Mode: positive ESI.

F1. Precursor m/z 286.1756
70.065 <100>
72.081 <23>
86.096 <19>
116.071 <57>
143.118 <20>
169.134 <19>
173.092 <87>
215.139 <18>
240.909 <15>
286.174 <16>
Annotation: Ion C13H24N3O4+, likely [M+H]+ of C13H23N3O4; structure open. Likely class: Carboxylic acids and derivatives. Elutes at 0.6 min.
Peak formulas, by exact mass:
- 70.065 C4H8N+
- 72.081 C4H10N+
- 86.096 C5H12N+
- 116.071 C5H10NO2+
- 143.118 C7H15N2O+
- 169.134 C9H17N2O+
- 173.092 C7H13N2O3+
- 215.139 C10H19N2O3+ (C3H5NO lost)
- 286.174 C13H24N3O4+ precursor
Chance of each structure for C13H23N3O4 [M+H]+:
- Leu-Pro-Gly, CC(C)CC(N)C(=O)N1CCCC1C(=O)NCC(=O)O: 0.30
- Ile-Pro-Gly, CCC(C)C(N)C(=O)N1CCCC1C(=O)NCC(=O)O: 0.10
- none of these: 0.60

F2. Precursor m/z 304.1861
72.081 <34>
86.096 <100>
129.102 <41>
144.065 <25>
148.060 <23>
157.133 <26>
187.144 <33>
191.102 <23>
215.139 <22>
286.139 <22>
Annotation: Ion C13H26N3O5+, likely [M+H]+ of C13H25N3O5; structure open. Likely class: Polypeptides. Elutes at 0.6 min.
Peak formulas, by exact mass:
- 72.081 C4H10N+
- 86.096 C5H12N+
- 129.102 C6H13N2O+
- 144.065 C6H10NO3+
- 148.060 C5H10NO4+
- 157.133 C8H17N2O+
- 187.144 C9H19N2O2+
- 191.102 C7H15N2O4+
- 215.139 C10H19N2O3+ (C3H7NO2 lost)

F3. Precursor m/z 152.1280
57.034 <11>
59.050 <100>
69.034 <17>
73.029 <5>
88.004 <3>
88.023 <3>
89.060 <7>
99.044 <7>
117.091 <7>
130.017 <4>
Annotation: Ion C6H18NO3+, likely [M+NH4]+ of C6H14O3; structure open. Likely class: Organooxygen compounds. Elutes at 0.6 min.
Peak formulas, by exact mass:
- 57.034 C3H5O+ (C3H13NO2 lost)
- 59.050 C3H7O+ (C3H11NO2 lost)
- 69.034 C4H5O+ (C2H13NO2 lost)
- 73.029 C3H5O2+ (C3H13NO lost)
- 89.060 C4H9O2+ (C2H9NO lost)
- 117.091 C6H13O2+ (H2O + NH3 lost)

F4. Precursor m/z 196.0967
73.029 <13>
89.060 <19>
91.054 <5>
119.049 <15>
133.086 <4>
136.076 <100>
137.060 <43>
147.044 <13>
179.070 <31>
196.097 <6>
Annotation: Tyrosine methyl ester, C10H13NO3, [M+H]+, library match (level 2). SMILES COC(=O)C(N)Cc1ccc(O)cc1. Belongs to Carboxylic acids and derivatives. Elutes at 0.6 min.
Peak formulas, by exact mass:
- 91.054 C7H7+ benzyl/tropylium
- 119.049 C8H7O+ (C2H7NO2 lost)
- 136.076 C8H10NO+ tyrosine immonium
- 137.060 C8H9O2+ (C2H5NO lost)
- 147.044 C9H7O2+ (CH7NO lost)
- 179.070 C10H11O3+ (NH3 lost)
- 196.097 C10H14NO3+ precursor

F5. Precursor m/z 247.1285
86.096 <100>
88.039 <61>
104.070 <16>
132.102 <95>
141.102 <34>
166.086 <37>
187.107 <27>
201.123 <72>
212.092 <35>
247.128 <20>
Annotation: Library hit: aspartylleucine; C10H18N2O5; [M+H]+; O=C(O)CC(N)C(=O)NC(CC(C)C)C(=O)O. Stereochemistry is not determined. Class: Carboxylic acids and derivatives. Elutes at 0.6 min.
Peak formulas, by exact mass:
- 86.096 C5H12N+
- 88.039 C3H6NO2+
- 132.102 C6H14NO2+
- 141.102 C7H13N2O+
- 166.086 C9H12NO2+ (CH7NO3 lost)
- 187.107 C8H15N2O3+ (C2H4O2 lost)
- 201.123 C9H17N2O3+ (CH2O2 lost)
- 212.092 C10H14NO4+ (H2O + NH3 lost)
- 247.128 C10H19N2O5+ precursor

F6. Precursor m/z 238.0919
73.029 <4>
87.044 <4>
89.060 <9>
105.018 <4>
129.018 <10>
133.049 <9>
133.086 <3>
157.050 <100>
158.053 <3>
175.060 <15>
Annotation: Ion C8H16NO7+, likely [M+NH4]+ of C8H12O7; structure open. Elutes at 0.7 min.
Peak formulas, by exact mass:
- 87.044 C4H7O2+
- 89.060 C4H9O2+
- 105.018 C3H5O4+
- 129.018 C5H5O4+
- 133.049 C5H9O4+
- 157.050 C7H9O4+ (CH7NO3 lost)
- 175.060 C7H11O5+ (CH5NO2 lost)

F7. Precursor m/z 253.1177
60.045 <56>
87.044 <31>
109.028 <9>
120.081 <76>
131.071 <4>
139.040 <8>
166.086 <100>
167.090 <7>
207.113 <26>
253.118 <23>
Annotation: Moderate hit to Ser-phe, c1cccc(CC(NC(=O)C(N)CO)C(=O)O)c1; C12H16N2O4 as [M+H]+. The formula is firmer than the structure. Class: Organic acids and derivatives > Carboxylic acids and derivatives. Elutes at 0.8 min.
Peak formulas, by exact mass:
- 60.045 C2H6NO+
- 120.081 C8H10N+
- 166.086 C9H12NO2+ (C3H5NO2 lost)
- 207.113 C11H15N2O2+ (CH2O2 lost)
- 253.118 C12H17N2O4+ precursor

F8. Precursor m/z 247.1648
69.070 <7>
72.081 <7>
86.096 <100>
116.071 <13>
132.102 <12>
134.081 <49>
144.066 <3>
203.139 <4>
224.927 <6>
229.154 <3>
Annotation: Ion C11H23N2O4+, likely [M+H]+ of C11H22N2O4; structure open. Likely class: Carboxylic acids and derivatives. Elutes at 0.8 min.
Peak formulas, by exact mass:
- 69.070 C5H9+
- 72.081 C4H10N+
- 86.096 C5H12N+
- 116.071 C5H10NO2+
- 132.102 C6H14NO2+
- 134.081 C5H12NO3+

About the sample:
Source given for the study: environmental samples
MS platform: Q Exactive
Preparation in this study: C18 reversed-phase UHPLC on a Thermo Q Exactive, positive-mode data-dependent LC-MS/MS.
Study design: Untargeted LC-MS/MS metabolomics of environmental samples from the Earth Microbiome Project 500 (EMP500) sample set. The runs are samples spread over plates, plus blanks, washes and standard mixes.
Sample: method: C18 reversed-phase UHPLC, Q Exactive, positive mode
Project: EMP 500 Metabolomics
